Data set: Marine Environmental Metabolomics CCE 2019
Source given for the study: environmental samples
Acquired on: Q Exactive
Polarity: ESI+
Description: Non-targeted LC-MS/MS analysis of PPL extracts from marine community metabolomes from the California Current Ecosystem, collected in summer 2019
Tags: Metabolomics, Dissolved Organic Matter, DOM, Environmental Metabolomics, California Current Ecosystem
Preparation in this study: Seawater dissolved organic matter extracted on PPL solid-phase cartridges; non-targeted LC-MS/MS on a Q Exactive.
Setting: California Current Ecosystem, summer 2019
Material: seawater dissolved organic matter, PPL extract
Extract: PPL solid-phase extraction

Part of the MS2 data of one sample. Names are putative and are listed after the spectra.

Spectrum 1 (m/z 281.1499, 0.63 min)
++++ (50-100%) at m/z 281.1505 [C14H21N2O4+ (precursor)].
+++ (20-50%) at m/z 245.1286 [C14H17N2O2+ (loss of 2 H2O)],263.1393 [C14H19N2O3+ (loss of H2O)].
++ (5-20%) at m/z 263.1044.
+ (0-5%) at m/z 136.0620,147.0916 [C9H11N2+],163.0866 [C9H11N2O+],191.1187,193.1338 [C11H17N2O+ (loss of C3H4O3)],207.1134 [C11H15N2O2+ (loss of C3H6O2)],217.0988,217.1342 [C13H17N2O+ (loss of CH2O2 + H2O)],219.1129 [C12H15N2O2+ (loss of C2H6O2)],219.1492 [C13H19N2O+ (loss of CH2O3)],221.0942,221.1281,235.1091 [C12H15N2O3+ (loss of C2H6O)],235.1449 [C13H19N2O2+ (loss of CH2O2)],237.1235 [C12H17N2O3+ (loss of C2H4O)],245.0933,249.1234,264.0851.
Spectrum 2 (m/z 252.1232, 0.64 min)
++++ (50-100%) at m/z 234.1129 [C13H16NO3+ (loss of H2O)],252.1236 [C13H18NO4+ (precursor)].
++ (5-20%) at m/z 104.1074 [C5H14NO+],164.1434 [C11H18N+ (loss of C2O4)],178.0862 [C10H12NO2+ (loss of C3H6O2)],188.1070 [C12H14NO+ (loss of CH2O2 + H2O)],192.1014,206.0813 [C11H12NO3+ (loss of C2H6O)],206.1169,216.1021 [C13H14NO2+ (loss of 2 H2O)],220.0971 [C12H14NO3+ (loss of CH4O)],234.0755,234.1473.
+ (0-5%) at m/z 152.0708,162.0907,174.0911,190.1224,192.1381,206.1531,216.0848,216.1216,234.1835.
Spectrum 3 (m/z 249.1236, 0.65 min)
++++ (50-100%) at m/z 249.1239 [C13H17N2O3+ (precursor)].
+++ (20-50%) at m/z 231.1131 [C13H15N2O2+ (loss of H2O)].
++ (5-20%) at m/z 127.0756 [C7H11O2+],203.1181 [C12H15N2O+ (loss of CH2O2)],231.1484.
+ (0-5%) at m/z 151.0755,163.0865,187.0871,187.1231 [C12H15N2+ (loss of CH2O3)],188.0937,189.1029 [C11H13N2O+ (loss of C2H4O2)],205.1335 [C12H17N2O+ (loss of CO2)],214.1227,216.0894,231.0762.
Spectrum 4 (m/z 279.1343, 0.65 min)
++++ (50-100%) at m/z 279.1351 [C14H19N2O4+ (precursor)].
+++ (20-50%) at m/z 261.1234 [C14H17N2O3+ (loss of H2O)].
++ (5-20%) at m/z 147.0917 [C9H11N2+],163.0866 [C9H11N2O+],217.1338 [C13H17N2O+ (loss of CH2O3)],247.1079 [C13H15N2O3+ (loss of CH4O)].
+ (0-5%) at m/z 188.0941,201.1030 [C12H13N2O+ (loss of C2H6O3)],215.1191 [C13H15N2O+ (loss of CH2O2 + H2O)],216.1023 [C13H14NO2+ (loss of CH5NO2)],217.1003,219.1132 [C12H15N2O2+ (loss of C2H4O2)],229.0972 [C13H13N2O2+ (loss of CH6O2)],233.0922 [C12H13N2O3+ (loss of C2H6O)],233.1289 [C13H17N2O2+ (loss of CH2O2)],235.1081 [C12H15N2O3+ (loss of C2H4O)],235.1437,243.1132 [C14H15N2O2+ (loss of 2 H2O)],247.1433,261.0895,261.1601,262.1075 [C14H16NO4+ (loss of NH3)].
Spectrum 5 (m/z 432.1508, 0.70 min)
++++ (50-100%) at m/z 333.0976 [C17H17O7+ (loss of CH9NO4)],351.1082 [C17H19O8+ (loss of CH7NO3)],361.0920 [C18H17O8+ (loss of H9NO3)],379.1025 [C18H19O9+ (loss of 2 H2O + NH3)],397.1139 [C18H21O10+ (loss of H2O + NH3)].
+++ (20-50%) at m/z 85.0292 [C4H5O2+],97.0290 [C5H5O2+],111.0446 [C6H7O2+],115.0395 [C5H7O3+],133.0495 [C5H9O4+],243.1027 [C15H15O3+],245.0809,259.0971 [C15H15O4+],271.0977 [C16H15O4+],287.0915 [C16H15O5+],291.0869 [C15H15O6+],305.1027 [C16H17O6+],315.0869 [C17H15O6+],323.1126 [C16H19O7+],333.1339,369.1176,415.1225.
Spectrum 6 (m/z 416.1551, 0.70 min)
++++ (50-100%) at m/z 317.1024 [C17H17O6+ (loss of CH9NO4)],335.1136 [C17H19O7+ (loss of CH7NO3)],363.1083 [C18H19O8+ (loss of 2 H2O + NH3)],381.1190 [C18H21O9+ (loss of H2O + NH3)].
+++ (20-50%) at m/z 85.0292 [C4H5O2+],97.0290 [C5H5O2+],111.0446 [C6H7O2+],243.1033 [C15H15O3+],245.0814,271.0974 [C16H15O4+],275.0914 [C15H15O5+],289.1076 [C16H17O5+],299.0921 [C17H15O5+],307.1176 [C16H19O6+],335.0759,345.0975 [C18H17O7+ (loss of H9NO3)],353.0853,353.1248 [C17H21O8+ (loss of CH5NO2)],363.0703,381.0806,399.0910,399.1348.
Spectrum 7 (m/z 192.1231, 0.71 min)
++++ (50-100%) at m/z 192.1232 [C8H18NO4+ (precursor)].
+++ (20-50%) at m/z 88.0763 [C4H10NO+],98.0605 [C5H8NO+ (loss of C3H10O3)],118.0865 [C5H12NO2+ (loss of C3H6O2)],174.1126 [C8H16NO3+ (loss of H2O)].
++ (5-20%) at m/z 84.0450 [C4H6NO+],85.0290 [C4H5O2+],86.0607 [C4H8NO+],97.0289 [C5H5O2+ (loss of C3H13NO2)],99.0445 [C5H7O2+ (loss of C3H11NO2)],100.0762 [C5H10NO+ (loss of C3H8O3)],102.0554 [C4H8NO2+ (loss of C4H10O2)],112.0760 [C6H10NO+ (loss of C2H8O3)],113.0600 [C6H9O2+ (loss of C2H9NO2)],114.0554 [C5H8NO2+ (loss of C3H10O2)],114.0916 [C6H12NO+ (loss of C2H6O3)],116.0709 [C5H10NO2+ (loss of C3H8O2)],126.0553 [C6H8NO2+ (loss of C2H10O2)],132.1020 [C6H14NO2+ (loss of C2H4O2)],142.0863 [C7H12NO2+ (loss of CH6O2)],156.0657,160.0970 [C7H14NO3+ (loss of CH4O)].
Spectrum 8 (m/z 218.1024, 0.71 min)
++++ (50-100%) at m/z 126.0552 [C6H8NO2+ (loss of C3H8O3)],138.0551 [C7H8NO2+ (loss of C2H8O3)].
+++ (20-50%) at m/z 84.0450 [C4H6NO+],158.0813 [C7H12NO3+ (loss of C2H4O2)].
++ (5-20%) at m/z 96.0449 [C5H6NO+],98.0605 [C5H8NO+],108.0448 [C6H6NO+],109.0288 [C6H5O2+],111.0445 [C6H7O2+],140.0707 [C7H10NO2+ (loss of C2H6O3)],141.0547 [C7H9O3+ (loss of C2H7NO2)],144.0656 [C6H10NO3+ (loss of C3H6O2)],168.0656 [C8H10NO3+ (loss of CH6O2)],182.0813 [C9H12NO3+ (loss of 2 H2O)],200.0917 [C9H14NO4+ (loss of H2O)],218.1013 [C9H16NO5+ (precursor)].
+ (0-5%) at m/z 81.0341,83.0498 [C5H7O+],97.0290 [C5H5O2+],112.0760 [C6H10NO+],114.0552,186.0764.
Spectrum 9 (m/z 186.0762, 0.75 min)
++++ (50-100%) at m/z 126.0552 [C6H8NO2+ (loss of C2H4O2)],138.0551 [C7H8NO2+ (loss of CH4O2)],144.0656 [C6H10NO3+ (loss of C2H2O)].
+++ (20-50%) at m/z 84.0450 [C4H6NO+],96.0449 [C5H6NO+ (loss of C3H6O3)],98.0606 [C5H8NO+ (loss of C3H4O3)],168.0656 [C8H10NO3+ (loss of H2O)],186.0765 [C8H12NO4+ (precursor)].
++ (5-20%) at m/z 82.0659 [C5H8N+],83.0498 [C5H7O+],97.0289 [C5H5O2+ (loss of C3H7NO2)],109.0290 [C6H5O2+ (loss of C2H7NO2)],111.0444 [C6H7O2+ (loss of C2H5NO2)],127.0392 [C6H7O3+ (loss of C2H5NO)],132.9572,140.0707 [C7H10NO2+ (loss of CH2O2)],168.1024.
+ (0-5%) at m/z 81.0341 [C5H5O+],98.0972 [C6H12N+ (loss of C2O4)],99.0446 [C5H7O2+ (loss of C3H5NO2)],108.0452 [C6H6NO+ (loss of C2H6O3)],150.0917.
Spectrum 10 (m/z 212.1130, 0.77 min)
++++ (50-100%) at m/z 85.0290 [C4H5O2+],127.0392 [C6H7O3+ (loss of CH11NO3)],145.0496 [C6H9O4+ (loss of CH9NO2)].
+++ (20-50%) at m/z 87.0447 [C4H7O2+],97.0290 [C5H5O2+],99.0446 [C5H7O2+],159.0653 [C7H11O4+ (loss of 2 H2O + NH3)],177.0759 [C7H13O5+ (loss of H2O + NH3)].
++ (5-20%) at m/z 75.0449 [C3H7O2+],81.0342 [C5H5O+],91.0395 [C3H7O3+],105.0551 [C4H9O3+],109.0287 [C6H5O2+],111.0446 [C6H7O2+],113.0600 [C6H9O2+ (loss of CH9NO4)],129.0549 [C6H9O3+ (loss of CH9NO3)],141.0546 [C7H9O3+ (loss of H9NO3)],163.0602 [C6H11O5+ (loss of CH7NO)].
+ (0-5%) at m/z 84.0813,124.0762,166.0866,194.0807.
Spectrum 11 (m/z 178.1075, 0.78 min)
++++ (50-100%) at m/z 85.0290 [C4H5O2+ (loss of C3H11NO2)],87.0447 [C4H7O2+ (loss of C3H9NO2)].
+++ (20-50%) at m/z 83.0498 [C5H7O+ (loss of C2H9NO3)],85.0654 [C5H9O+ (loss of C2H7NO3)],99.0446 [C5H7O2+ (loss of C2H9NO2)],101.0602 [C5H9O2+ (loss of C2H7NO2)],160.0970 [C7H14NO3+ (loss of H2O)],178.1075 [C7H16NO4+ (precursor)].
++ (5-20%) at m/z 75.0447 [C3H7O2+],84.0450,86.0324,86.0608,98.0605,100.0761,110.0605,111.0446 [C6H7O2+ (loss of CH9NO2)],115.0758 [C6H11O2+ (loss of CH5NO2)],118.0866,128.0706,129.0546 [C6H9O3+ (loss of CH7NO)],143.0704 [C7H11O3+ (loss of H2O + NH3)],146.0812.
Spectrum 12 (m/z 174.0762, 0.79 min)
++++ (50-100%) at m/z 128.0708 [C6H10NO2+ (loss of CH2O2)],132.0657 [C5H10NO3+ (loss of C2H2O)].
+++ (20-50%) at m/z 84.0450 [C4H6NO+ (loss of C3H6O3)],86.0606 [C4H8NO+ (loss of C3H4O3)],96.0449 [C5H6NO+ (loss of C2H6O3)],114.0553 [C5H8NO2+ (loss of C2H4O2)],126.0552 [C6H8NO2+ (loss of CH4O2)],156.0657 [C7H10NO3+ (loss of H2O)].
++ (5-20%) at m/z 83.0498 [C5H7O+ (loss of C2H5NO3)],88.0763 [C4H10NO+ (loss of C3H2O3)],97.0289 [C5H5O2+ (loss of C2H7NO2)],98.0606 [C5H8NO+ (loss of C2H4O3)],100.0398 [C4H6NO2+ (loss of C3H6O2)],100.0761 [C5H10NO+ (loss of C2H2O3)],110.0601 [C6H8NO+ (loss of CH2O2 + H2O)],111.0448 [C6H7O2+ (loss of CH5NO2)],113.9640,131.9743,142.0500 [C6H8NO3+ (loss of CH4O)],174.0763 [C7H12NO4+ (precursor)].
+ (0-5%) at m/z 114.0917,115.0393 [C5H7O3+ (loss of C2H5NO)].
Spectrum 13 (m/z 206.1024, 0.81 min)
++++ (50-100%) at m/z 111.0445 [C6H7O2+ (loss of C2H9NO3)],128.0709 [C6H10NO2+ (loss of C2H6O3)],170.0813 [C8H12NO3+ (loss of 2 H2O)].
+++ (20-50%) at m/z 83.0498 [C5H7O+],84.0451 [C4H6NO+],110.0605 [C6H8NO+ (loss of C2H8O4)],126.0553 [C6H8NO2+ (loss of C2H8O3)],188.0920 [C8H14NO4+ (loss of H2O)].
++ (5-20%) at m/z 82.0658 [C5H8N+],85.0290 [C4H5O2+],86.0606 [C4H8NO+],88.0764 [C4H10NO+],98.0605 [C5H8NO+],99.0445 [C5H7O2+],100.0763 [C5H10NO+],112.0761 [C6H10NO+ (loss of C2H6O4)],113.0601 [C6H9O2+ (loss of C2H7NO3)],114.0555 [C5H8NO2+ (loss of C3H8O3)],132.1022 [C6H14NO2+ (loss of C2H2O3)],146.0813 [C6H12NO3+ (loss of C2H4O2)],152.0708 [C8H10NO2+ (loss of 3 H2O)],188.1276.
Spectrum 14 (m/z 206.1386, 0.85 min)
++++ (50-100%) at m/z 88.0762 [C4H10NO+],113.0600 [C6H9O2+ (loss of C3H11NO2)],128.0707 [C6H10NO2+ (loss of C3H10O2)],174.1126 [C8H16NO3+ (loss of CH4O)],206.1387 [C9H20NO4+ (precursor)].
+++ (20-50%) at m/z 84.0450 [C4H6NO+],85.0654 [C5H9O+],111.0444 [C6H7O2+ (loss of C3H13NO2)],112.0760 [C6H10NO+ (loss of C3H10O3)],126.0552 [C6H8NO2+ (loss of C3H12O2)],132.1020 [C6H14NO2+ (loss of C3H6O2)],170.0812,188.0919,188.1280 [C9H18NO3+ (loss of H2O)].
++ (5-20%) at m/z 83.0497 [C5H7O+],97.0289 [C5H5O2+],98.0605 [C5H8NO+],99.0445 [C5H7O2+],100.0761 [C5H10NO+],114.0553,116.0709 [C5H10NO2+ (loss of C4H10O2)],146.0811 [C6H12NO3+ (loss of C3H8O)].
Spectrum 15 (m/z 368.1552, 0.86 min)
++++ (50-100%) at m/z 126.0552 [C6H8NO2+],138.0550 [C7H8NO2+],204.0866 [C8H14NO5+].
+++ (20-50%) at m/z 84.0450 [C4H6NO+],98.0606 [C5H8NO+],100.0762 [C5H10NO+],111.0444 [C6H7O2+],144.0655 [C6H10NO3+],168.0655 [C8H10NO3+],174.1127 [C8H16NO3+],186.0762 [C8H12NO4+],190.1076 [C8H16NO4+].
++ (5-20%) at m/z 83.0498 [C5H7O+],85.0290 [C4H5O2+],87.0446 [C4H7O2+],96.0448 [C5H6NO+],97.0290 [C5H5O2+],110.0605 [C6H8NO+],116.0710 [C5H10NO2+],128.0710 [C6H10NO2+],160.0968 [C7H14NO3+],170.0814 [C8H12NO3+].
Spectrum 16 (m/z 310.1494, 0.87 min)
++++ (50-100%) at m/z 83.0498 [C5H7O+],85.0290 [C4H5O2+],97.0290 [C5H5O2+],111.0443 [C6H7O2+],129.0549 [C6H9O3+],293.1134.
+++ (20-50%) at m/z 75.0448 [C3H7O2+],84.0812 [C5H10N+],87.0447 [C4H7O2+],95.0497 [C6H7O+],99.0445 [C5H7O2+],109.0289 [C6H5O2+],113.0602 [C6H9O2+],125.0600 [C7H9O2+],127.0394 [C6H7O3+],130.0864 [C6H12NO2+],137.0600 [C8H9O2+],146.0819 [C6H12NO3+],155.0340 [C7H7O4+],169.0497 [C8H9O4+],292.0822,292.1422.
Spectrum 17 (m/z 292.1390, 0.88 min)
++++ (50-100%) at m/z 87.0448 [C4H7O2+],130.0865 [C6H12NO2+],274.1287 [C12H20NO6+ (loss of H2O)].
+++ (20-50%) at m/z 85.0291 [C4H5O2+],88.0762 [C4H10NO+],95.0499 [C6H7O+],97.0292 [C5H5O2+],98.0604 [C5H8NO+],99.0447 [C5H7O2+],109.0653 [C7H9O+],111.0446 [C6H7O2+],116.0710 [C5H10NO2+],126.0553 [C6H8NO2+],138.0554 [C7H8NO2+],139.0396 [C7H7O3+],146.0814 [C6H12NO3+],181.0498 [C9H9O4+],211.0608 [C10H11O5+ (loss of C2H11NO2)],239.0555,257.0663,260.1107.
++ (5-20%) at m/z 84.0452 [C4H6NO+].
Spectrum 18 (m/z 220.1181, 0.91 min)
++++ (50-100%) at m/z 110.0605 [C6H8NO+],111.0445 [C6H7O2+],128.0708 [C6H10NO2+ (loss of C3H8O3)],152.0707 [C8H10NO2+ (loss of CH8O3)],170.0813 [C8H12NO3+ (loss of CH6O2)],202.1081 [C9H16NO4+ (loss of H2O)].
+++ (20-50%) at m/z 83.0498 [C5H7O+],84.0450 [C4H6NO+],85.0290 [C4H5O2+],86.0607 [C4H8NO+],99.0446 [C5H7O2+],100.0762 [C5H10NO+],113.0601 [C6H9O2+],125.0599 [C7H9O2+ (loss of C2H9NO3)],126.0553 [C6H8NO2+ (loss of C3H10O3)],142.0865 [C7H12NO2+ (loss of C2H6O3)],188.0921 [C8H14NO4+ (loss of CH4O)].
++ (5-20%) at m/z 85.0654 [C5H9O+],98.0606 [C5H8NO+],146.0814 [C6H12NO3+ (loss of C3H6O2)],160.0968 [C7H14NO3+ (loss of C2H4O2)],188.1278.
Spectrum 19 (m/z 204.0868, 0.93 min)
++++ (50-100%) at m/z 84.0450 [C4H6NO+],126.0552 [C6H8NO2+ (loss of C2H6O3)].
+++ (20-50%) at m/z 138.0551 [C7H8NO2+ (loss of CH6O3)],144.0657 [C6H10NO3+ (loss of C2H4O2)].
++ (5-20%) at m/z 83.0498 [C5H7O+],87.0685,97.0290 [C5H5O2+],97.0653 [C6H9O+],98.0605 [C5H8NO+],99.0445 [C5H7O2+],100.0762 [C5H10NO+],111.0443 [C6H7O2+ (loss of C2H7NO3)],127.0391 [C6H7O3+ (loss of C2H7NO2)],128.0709 [C6H10NO2+ (loss of C2H4O3)],142.0500 [C6H8NO3+ (loss of C2H6O2)],142.0864 [C7H12NO2+ (loss of CH2O3)],162.0764 [C6H12NO4+ (loss of C2H2O)],168.0655 [C8H10NO3+ (loss of 2 H2O)],168.1020,186.0778,186.1127,204.0857 [C8H14NO5+ (precursor)].
Spectrum 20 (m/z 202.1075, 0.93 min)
++++ (50-100%) at m/z 83.0498 [C5H7O+],110.0605 [C6H8NO+ (loss of C3H8O3)],111.0444 [C6H7O2+ (loss of C3H9NO2)],125.0600 [C7H9O2+ (loss of C2H7NO2)],128.0708 [C6H10NO2+ (loss of C3H6O2)],142.0864 [C7H12NO2+ (loss of C2H4O2)],152.0707 [C8H10NO2+ (loss of CH6O2)],202.1073 [C9H16NO4+ (precursor)].
+++ (20-50%) at m/z 82.0658 [C5H8N+],84.0450 [C4H6NO+],86.0607 [C4H8NO+],98.0606 [C5H8NO+],99.0446 [C5H7O2+],100.0762 [C5H10NO+],124.0759 [C7H10NO+ (loss of C2H6O3)],140.0707 [C7H10NO2+ (loss of C2H6O2)],170.0813 [C8H12NO3+ (loss of CH4O)].
++ (5-20%) at m/z 97.0653 [C6H9O+],114.0554 [C5H8NO2+ (loss of C4H8O2)],126.0552 [C6H8NO2+ (loss of C3H8O2)],143.0703 [C7H11O3+ (loss of C2H5NO)],184.0972 [C9H14NO3+ (loss of H2O)].

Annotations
1 (281.1499): Composition C14H21N2O4+; not identified further.
2 (252.1232): Ion C13H18NO4+, likely [M+H]+ of C13H17NO4; structure open.
3 (249.1236): Ion C13H17N2O3+, likely [M+H]+ of C13H16N2O3; structure open.
Chance of each structure for C13H16N2O3 [M+H]+: Cc1c(N)c(O)c2c(C)c3n(c2c1O)CCC3O (5%); Cc1c(CO)c2c(n1C)C(=O)C=C(N(C)C)C2=O (5%); CC1=C(N2CC2)C(=O)C(CCO)=C(N2CC2)C1=O (3%); not listed (87%)
4 (279.1343): Composition C14H19N2O4+; not identified further.
5 (432.1508): Ion C18H26NO11+, likely [M+NH4]+ of C18H22O11; structure open.
6 (416.1551): Ion C18H26NO10+, likely [M+NH4]+ of C18H22O10; structure open.
7 (192.1231): Ion C8H18NO4+, likely [M+H]+ of C8H17NO4; structure open.
8 (218.1024): Composition C9H16NO5+; not identified further.
9 (186.0762): Composition C8H12NO4+; not identified further. Likely class: Organooxygen compounds. Possibly formed in the source.
10 (212.1130): Ion C7H18NO6+, likely [M+NH4]+ of C7H14O6; structure open.
11 (178.1075): Composition C7H16NO4+; not identified further.
12 (174.0762): Ion C7H12NO4+, likely [M+H]+ of C7H11NO4; structure open.
13 (206.1024): Composition C8H16NO5+; not identified further.
14 (206.1386): Composition C9H20NO4+; not identified further.
15 (368.1552): Ion C14H26NO10+, likely [M+H]+ of C14H25NO10; structure open.
16 (310.1494): Tentative composition C12H24NO8+.
17 (292.1390): Composition C12H22NO7+; not identified further.
18 (220.1181): Ion C9H18NO5+, likely [M+H]+ of C9H17NO5; structure open. Likely class: Organooxygen compounds.
19 (204.0868): Composition C8H14NO5+; not identified further.
20 (202.1075): Composition C9H16NO4+; not identified further.
